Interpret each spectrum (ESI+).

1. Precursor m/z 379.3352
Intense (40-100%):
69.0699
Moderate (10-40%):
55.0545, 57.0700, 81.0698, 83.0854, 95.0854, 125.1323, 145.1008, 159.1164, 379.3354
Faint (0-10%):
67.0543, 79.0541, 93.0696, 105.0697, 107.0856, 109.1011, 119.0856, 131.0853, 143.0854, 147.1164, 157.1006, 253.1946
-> Ion formula C28H43+; adduct and structure open. Estimated probability 1.00. Observed at 224 s.
Fragment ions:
- 55.0545 C4H7+
- 57.0700 C4H9+
- 67.0543 C5H7+
- 69.0699 C5H9+
- 79.0541 C6H7+
- 81.0698 C6H9+
- 83.0854 C6H11+
- 93.0696 C7H9+
- 95.0854 C7H11+
- 105.0697 C8H9+
- 107.0856 C8H11+
- 109.1011 C8H13+
- 119.0856 C9H11+
- 125.1323 C9H17+
- 131.0853 C10H11+
- 143.0854 C11H11+
- 145.1008 C11H13+
- 147.1164 C11H15+
- 157.1006 C12H13+
- 159.1164 C12H15+
- 253.1946 C19H25+
- 379.3354 C28H43+ (precursor)
Structure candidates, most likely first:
- Ergosterol, CC(C)C(C)C=CC(C)C1CCC2C3=CC=C4CC(O)CCC4(C)C3CCC21C as [M+H-H2O]+: 0.26
- CC(C)C(C)C=CC(C)C1CCC2C3C(O)C=C4CC(O)CCC4(C)C3CCC12C as [M+H-2H2O]+: 0.08
- CC1=C(C=CC2=CCCC3(C)C2CCC3C(C)C=CC(C)C(C)C)CC(O)CC1 as [M+H-H2O]+: 0.04
- ergosta-7,22-diene-3beta,6beta-diol, CC(C)C(C)C=CC(C)C1CCC2C3=CC(O)C4CC(O)CCC4(C)C3CCC21C as [M+H-2H2O]+: 0.03
- not listed: 0.59

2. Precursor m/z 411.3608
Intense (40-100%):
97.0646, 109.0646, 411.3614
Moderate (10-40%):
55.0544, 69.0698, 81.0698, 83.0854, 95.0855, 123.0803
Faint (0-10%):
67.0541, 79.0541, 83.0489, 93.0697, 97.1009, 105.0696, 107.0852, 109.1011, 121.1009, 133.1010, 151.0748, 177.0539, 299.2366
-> Ion C29H47O+, likely [M+H]+ of C29H46O; structure open. Estimated probability 0.96. Observed at 230 s.
Fragment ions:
- 55.0544 C4H7+
- 67.0541 C5H7+
- 69.0698 C5H9+
- 79.0541 C6H7+
- 81.0698 C6H9+
- 83.0489 C5H7O+
- 83.0854 C6H11+
- 93.0697 C7H9+
- 95.0855 C7H11+
- 97.0646 C6H9O+
- 97.1009 C7H13+
- 105.0696 C8H9+
- 107.0852 C8H11+
- 109.0646 C7H9O+
- 109.1011 C8H13+
- 121.1009 C9H13+
- 123.0803 C8H11O+
- 133.1010 C10H13+
- 299.2366 C21H31O+
- 411.3614 C29H47O+ (precursor)
Structure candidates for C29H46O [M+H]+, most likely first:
- Stigmasta-4,22-dien-3-one, CCC(C=CC(C)C1CCC2C3CCC4=CC(=O)CCC4(C)C3CCC12C)C(C)C: 0.21
- C=C(CCC(C)C1CCC2C3CCC4=CC(=O)CCC4(C)C3CCC12C)C(C)CC: 0.03
- not listed: 0.76

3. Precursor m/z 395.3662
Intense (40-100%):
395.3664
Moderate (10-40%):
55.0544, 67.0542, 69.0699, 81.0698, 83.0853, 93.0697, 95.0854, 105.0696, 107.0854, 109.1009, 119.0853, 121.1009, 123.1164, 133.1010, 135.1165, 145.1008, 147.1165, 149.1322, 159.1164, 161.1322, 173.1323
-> Ion formula C29H47+; adduct and structure open. Likely class: Steroids and steroid derivatives. Estimated probability 0.99. Observed at 231 s.
Fragment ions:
- 55.0544 C4H7+
- 67.0542 C5H7+
- 69.0699 C5H9+
- 81.0698 C6H9+
- 83.0853 C6H11+
- 93.0697 C7H9+
- 95.0854 C7H11+
- 105.0696 C8H9+
- 107.0854 C8H11+
- 109.1009 C8H13+
- 119.0853 C9H11+
- 121.1009 C9H13+
- 123.1164 C9H15+
- 133.1010 C10H13+
- 135.1165 C10H15+
- 145.1008 C11H13+
- 147.1165 C11H15+
- 149.1322 C11H17+
- 159.1164 C12H15+
- 161.1322 C12H17+
- 173.1323 C13H17+
- 395.3664 C29H47+ (precursor)

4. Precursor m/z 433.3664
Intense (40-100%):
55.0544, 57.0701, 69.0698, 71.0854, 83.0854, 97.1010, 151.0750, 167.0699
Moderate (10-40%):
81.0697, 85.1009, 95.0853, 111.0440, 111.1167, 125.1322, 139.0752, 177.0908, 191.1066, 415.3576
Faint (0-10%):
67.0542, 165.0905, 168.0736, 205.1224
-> Precursor ion composition C28H49O3+; no structure assigned. Observed at 231 s.
Fragment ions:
- 55.0544 C4H7+
- 57.0701 C4H9+
- 67.0542 C5H7+
- 69.0698 C5H9+
- 71.0854 C5H11+
- 81.0697 C6H9+
- 83.0854 C6H11+
- 85.1009 C6H13+
- 95.0853 C7H11+
- 97.1010 C7H13+
- 111.0440 C6H7O2+
- 111.1167 C8H15+
- 125.1322 C9H17+
- 139.0752 C8H11O2+
- 151.0750 C9H11O2+
- 165.0905 C10H13O2+
- 167.0699 C9H11O3+
- 177.0908 C11H13O2+
- 191.1066 C12H15O2+
- 205.1224 C13H17O2+
- 415.3576 C28H47O2+

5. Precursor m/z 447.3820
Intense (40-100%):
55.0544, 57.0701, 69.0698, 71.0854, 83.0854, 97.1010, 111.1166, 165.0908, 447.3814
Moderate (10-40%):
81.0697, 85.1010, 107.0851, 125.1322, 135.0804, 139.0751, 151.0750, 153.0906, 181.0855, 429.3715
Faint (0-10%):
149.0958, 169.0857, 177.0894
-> Ion C29H51O3+, likely [M+H]+ of C29H50O3; structure open. Likely class: Prenol lipids. Estimated probability 0.72. Observed at 236 s.
Fragment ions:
- 55.0544 C4H7+
- 57.0701 C4H9+
- 69.0698 C5H9+
- 71.0854 C5H11+
- 81.0697 C6H9+
- 83.0854 C6H11+
- 85.1010 C6H13+
- 97.1010 C7H13+
- 107.0851 C8H11+
- 111.1166 C8H15+
- 125.1322 C9H17+
- 135.0804 C9H11O+
- 139.0751 C8H11O2+
- 149.0958 C10H13O+
- 151.0750 C9H11O2+
- 153.0906 C9H13O2+
- 165.0908 C10H13O2+
- 169.0857 C9H13O3+
- 181.0855 C10H13O3+
- 429.3715 C29H49O2+
- 447.3814 C29H51O3+ (precursor)
Structure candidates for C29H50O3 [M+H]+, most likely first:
- Tocopherylquinone, CC1=C(C)C(=O)C(CCC(C)(O)CCCC(C)CCCC(C)CCCC(C)C)=C(C)C1=O: 0.30
- Cc1c(O)c(C)c2c(c1CO)OC(C)(CCCC(C)CCCC(C)CCCC(C)C)CC2: 0.16
- CC1=C(C)C2(O)OC(C)(CCCC(C)CCCC(C)CCCC(C)C)CCC2=C(C)C1=O: 0.10
- CC1=C(C)C2=C(CCC(C)(CCCC(C)CCCC(C)CCCC(C)C)O2)C(C)(O)C1=O: 0.07
- Cc1c(C)c2c(c(C)c1OO)CCC(C)(CCCC(C)CCCC(C)CCCC(C)C)O2: 0.06
- not listed: 0.31

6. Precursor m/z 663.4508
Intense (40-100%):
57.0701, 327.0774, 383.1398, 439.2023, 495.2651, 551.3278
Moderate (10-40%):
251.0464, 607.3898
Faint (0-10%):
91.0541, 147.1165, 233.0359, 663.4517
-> No annotation. Observed at 277 s.

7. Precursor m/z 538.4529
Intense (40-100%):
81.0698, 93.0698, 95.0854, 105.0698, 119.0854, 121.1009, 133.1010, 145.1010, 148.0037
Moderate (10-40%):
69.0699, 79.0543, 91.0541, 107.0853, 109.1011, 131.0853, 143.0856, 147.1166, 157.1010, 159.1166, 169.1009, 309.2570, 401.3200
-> The ion is best explained as C40H58+. Observed at 280 s.
Fragment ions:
- 69.0699 C5H9+
- 79.0543 C6H7+
- 81.0698 C6H9+
- 91.0541 C7H7+
- 93.0698 C7H9+
- 95.0854 C7H11+
- 105.0698 C8H9+
- 107.0853 C8H11+
- 109.1011 C8H13+
- 119.0854 C9H11+
- 121.1009 C9H13+
- 131.0853 C10H11+
- 133.1010 C10H13+
- 143.0856 C11H11+
- 145.1010 C11H13+
- 147.1166 C11H15+
- 157.1010 C12H13+
- 159.1166 C12H15+
- 169.1009 C13H13+
- 309.2570 C23H33+
- 401.3200 C30H41+

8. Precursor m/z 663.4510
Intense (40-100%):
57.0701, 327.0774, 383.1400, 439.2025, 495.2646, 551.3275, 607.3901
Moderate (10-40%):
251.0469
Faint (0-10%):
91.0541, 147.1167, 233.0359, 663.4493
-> No confident match or formula. Observed at 289 s.

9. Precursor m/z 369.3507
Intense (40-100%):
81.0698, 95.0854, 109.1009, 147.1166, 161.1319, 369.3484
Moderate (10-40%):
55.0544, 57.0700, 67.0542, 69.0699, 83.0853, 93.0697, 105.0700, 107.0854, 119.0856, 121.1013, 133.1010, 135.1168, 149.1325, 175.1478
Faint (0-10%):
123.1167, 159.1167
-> Unknown. Observed at 321 s.

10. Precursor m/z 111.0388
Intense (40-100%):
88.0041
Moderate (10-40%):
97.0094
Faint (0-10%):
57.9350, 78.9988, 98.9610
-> No confident match or formula. Observed at 343 s.

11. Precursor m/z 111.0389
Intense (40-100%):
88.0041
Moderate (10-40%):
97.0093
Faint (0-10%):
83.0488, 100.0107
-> Not annotated. Observed at 353 s.

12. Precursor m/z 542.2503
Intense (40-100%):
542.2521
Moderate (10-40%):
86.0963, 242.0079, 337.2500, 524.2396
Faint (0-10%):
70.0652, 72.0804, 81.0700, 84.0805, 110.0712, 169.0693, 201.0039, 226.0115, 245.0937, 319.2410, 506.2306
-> Formula only (level 4): C26H32FN7O5, [M+H]+. Observed at 369 s.
Fragment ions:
- 70.0652 C4H8N+
- 72.0804 C4H10N+
- 81.0700 C6H9+
- 84.0805 C5H10N+
- 86.0963 C5H12N+
- 245.0937 C11H10FN6+
- 506.2306 C26H29FN7O3+
- 524.2396 C26H31FN7O4+
- 542.2521 C26H33FN7O5+ (precursor)

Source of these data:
Species: Mus musculus
Acquired on: Q Exactive
Preparation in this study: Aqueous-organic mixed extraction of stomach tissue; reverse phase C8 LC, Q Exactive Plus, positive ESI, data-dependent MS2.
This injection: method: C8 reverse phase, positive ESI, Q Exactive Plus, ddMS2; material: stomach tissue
Title: Mice GIMap Stomach Positive
